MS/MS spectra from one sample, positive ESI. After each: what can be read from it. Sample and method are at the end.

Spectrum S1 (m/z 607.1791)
505.1491:999(C28H25O9+) 304.0938:796(C16H16O6+•) 549.1397:791(C29H25O11+ (loss of C3H6O)) 507.1257:651 491.0898:428
531.1257:412 465.1178:383(C25H21O9+) 463.1377:317(C26H23O8+) 246.0518:259(C13H10O5+•) 489.1183:255(C27H21O9+)
506.1547:253 262.0836:123(C14H14O5+•) 508.1297:123 220.0723:112(C12H12O4+•) 547.1554:108
487.1366:97(C28H23O8+) 447.1068:92(C25H19O8+) 532.1322:88 313.1781:85 533.1424:84(C29H25O10+ (loss of C3H6O2))
523.1582:84(C28H27O10+ (loss of C4H4O2)) 305.1013:73(C16H17O6+) 211.1465:67 90.0203:65 157.0480:59
88.0089:55
-> The ion is C32H31O12+. Estimated probability 0.98. It comes off at 552 s.

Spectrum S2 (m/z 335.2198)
201.1632:999(C15H21+) 253.1942:448(C19H25+ (loss of CH6O4)) 271.2048:397(C19H27O+ (loss of CH2O2 + H2O)) 89.0600:354 171.1163:289(C13H15+)
335.2178:259 109.1012:246(C8H13+) 299.1996:219(C20H27O2+ (loss of 2 H2O)) 131.0852:169(C10H11+) 145.1007:166(C11H13+)
93.0702:164(C7H9+) 254.1974:161 199.1477:154(C15H19+) 189.1270:148(C13H17O+) 121.1012:110(C9H13+)
202.1669:101 95.0858:96(C7H11+) 147.1165:94(C11H15+) 272.2073:89 119.0858:86(C9H11+)
81.0704:83(C6H9+) 157.1003:81(C12H13+) 105.0701:78(C8H9+) 159.1164:72(C12H15+) 107.0857:71(C8H11+)
300.2034:71 247.1687:68(C16H23O2+ (loss of C4H8O2)) 172.1207:65
-> C20H31O4+; most likely C20H30O4 as [M+H]+. No structure assigned. Estimated probability 0.92. It comes off at 553 s.
Possible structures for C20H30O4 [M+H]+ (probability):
- CC(C)C1(O)C=C2C(=O)CC3C(C)(C(=O)O)CCCC3(C)C2CC1, p=0.08
- CC1(C(=O)O)CCCC2(C)C3CC4OC(C)(C)C4(O)C=C3CCC12, p=0.04
- none of these, p=0.88

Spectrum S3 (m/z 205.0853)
149.0230:999(C8H5O3+ (loss of C4H8)) 87.0444:215(C4H7O2+) 57.0705:117(C4H9+) 138.0549:37 187.1484:32
-> The ion is C12H13O3+. May be an in-source fragment. Estimated probability 1.00. It comes off at 554 s.

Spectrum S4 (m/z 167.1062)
121.1012:999(C9H13+ (loss of CH2O2)) 167.1067:928(C10H15O2+ (precursor)) 107.0856:721(C8H11+ (loss of C2H4O2)) 149.0961:506(C10H13O+ (loss of H2O)) 93.0703:475(C7H9+ (loss of C3H6O2))
149.0228:446 79.0546:375(C6H7+ (loss of C4H8O2)) 84.9602:374 81.0340:254(C5H5O+ (loss of C5H10O)) 81.0703:218(C6H9+ (loss of C4H6O2))
89.0600:208 73.0652:181(C4H9O+ (loss of C6H6O)) 95.0861:122(C7H11+ (loss of C3H4O2)) 83.0497:97(C5H7O+ (loss of C5H8O)) 67.0548:97(C5H7+)
109.0650:92(C7H9O+ (loss of C3H6O)) 139.0755:90(C8H11O2+ (loss of C2H4)) 111.0208:86 131.0853:85(C10H11+ (loss of 2 H2O)) 105.0698:74(C8H9+ (loss of C2H6O2))
91.0547:72(C7H7+ (loss of C3H8O2)) 149.1325:67 161.8642:61 59.0500:61(C3H7O+) 107.0491:61(C7H7O+ (loss of C3H8O))
121.0648:59(C8H9O+ (loss of C2H6O)) 139.1114:59(C9H15O+ (loss of CO)) 97.0650:59(C6H9O+ (loss of C4H6O))
-> The ion is C10H15O2+. Estimated probability 1.00. It comes off at 554 s.

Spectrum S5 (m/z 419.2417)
229.1215:999(C15H17O2+) 291.1217:906(C16H19O5+) 247.1320:584(C15H19O3+) 245.1160:492 273.1121:388(C16H17O4+)
111.0806:367(C7H11O+) 383.2211:356(C24H31O4+ (loss of 2 H2O)) 401.2314:298(C24H33O5+ (loss of H2O)) 109.1012:274(C8H13+) 137.0956:266(C9H13O+)
95.0857:248(C7H11+) 67.0548:227(C5H7+) 231.1010:219(C14H15O3+) 309.1290:200 365.2104:192(C24H29O3+ (loss of 3 H2O))
217.1222:172(C14H17O2+) 93.0702:166(C7H9+) 119.0855:158(C9H11+) 205.0863:141(C12H13O3+) 263.1273:141(C15H19O4+)
81.0703:126(C6H9+) 337.2143:122 91.0545:117(C7H7+) 230.1254:117 327.1571:68
191.1065:64(C12H15O2+) 83.0496:64(C5H7O+) 299.1632:64(C19H23O3+)
-> The ion is C24H35O6+. Estimated probability 0.99. It comes off at 555 s.

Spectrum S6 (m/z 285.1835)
225.1265:999(C16H17O+ (loss of C3H8O)) 85.0652:545(C5H9O+) 267.1735:532(C19H23O+ (loss of H2O)) 285.1848:262(C19H25O2+ (precursor)) 197.1318:242(C15H17+ (loss of C4H8O2))
239.1795:163(C18H23+ (loss of CH2O2)) 226.1310:105 109.1016:93(C8H13+) 224.1192:90 203.1070:86(C13H15O2+ (loss of C6H10))
207.1167:80(C16H15+ (loss of C3H10O2)) 95.0858:45(C7H11+) 133.1010:43(C10H13+) 145.1011:42(C11H13+) 183.1177:41(C14H15+)
157.1011:41(C12H13+) 67.0547:37 81.0703:37 75.0267:37 169.1013:36
107.0857:32 211.1481:31 160.9758:31 147.1166:31 197.0967:30
-> The ion is C19H25O2+. Estimated probability 1.00. It comes off at 555 s.

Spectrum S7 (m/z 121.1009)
93.0702:999(C7H9+ (loss of C2H4)) 121.1010:722(C9H13+ (precursor)) 79.0546:705(C6H7+ (loss of C3H6)) 79.0183:696 56.9653:347
70.0131:331 88.0234:161 59.0498:160 105.0702:126(C8H9+ (loss of CH4)) 91.0547:121(C7H7+ (loss of C2H6))
67.0548:105(C5H7+ (loss of C4H6))
-> The ion is C9H13+. May be an in-source fragment. Estimated probability 0.98. It comes off at 556 s.

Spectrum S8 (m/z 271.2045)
207.1741:999(C14H23O+ (loss of C5H4)) 107.0858:948(C8H11+) 253.1944:519(C19H25+ (loss of H2O)) 109.1015:490(C8H13+) 271.2049:487(C19H27O+ (precursor))
238.1721:475(C18H22+•) 171.1168:417(C13H15+) 197.1322:369(C15H17+ (loss of C4H10O)) 211.1480:330(C16H19+ (loss of C3H8O)) 95.0857:322(C7H11+)
189.1272:321(C13H17O+ (loss of C6H10)) 133.1011:195(C10H13+) 225.1642:189(C17H21+ (loss of C2H6O)) 230.2118:181 155.0856:180(C12H11+)
157.1013:176(C12H13+) 57.0705:165(C4H9+) 105.0701:165(C8H9+) 173.1322:163(C13H17+ (loss of C6H10O)) 208.1765:152
199.1481:146(C15H19+ (loss of C4H8O)) 189.1635:138(C14H21+ (loss of C5H6O)) 159.1169:135(C12H15+) 81.0703:131(C6H9+) 211.1111:128
185.1322:127(C14H17+ (loss of C5H10O)) 131.0854:123(C10H11+) 85.0654:115(C5H9O+)
-> The ion is C19H27O+. Estimated probability 0.99. It comes off at 556 s.

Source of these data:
The study covers: Bacteria, Fungi
MS platform: Q Exactive Plus
Setting: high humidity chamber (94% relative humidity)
Material: building material coupon swab
Study: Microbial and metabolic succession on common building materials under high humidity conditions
Tags: metabolomics, built environment
Accession: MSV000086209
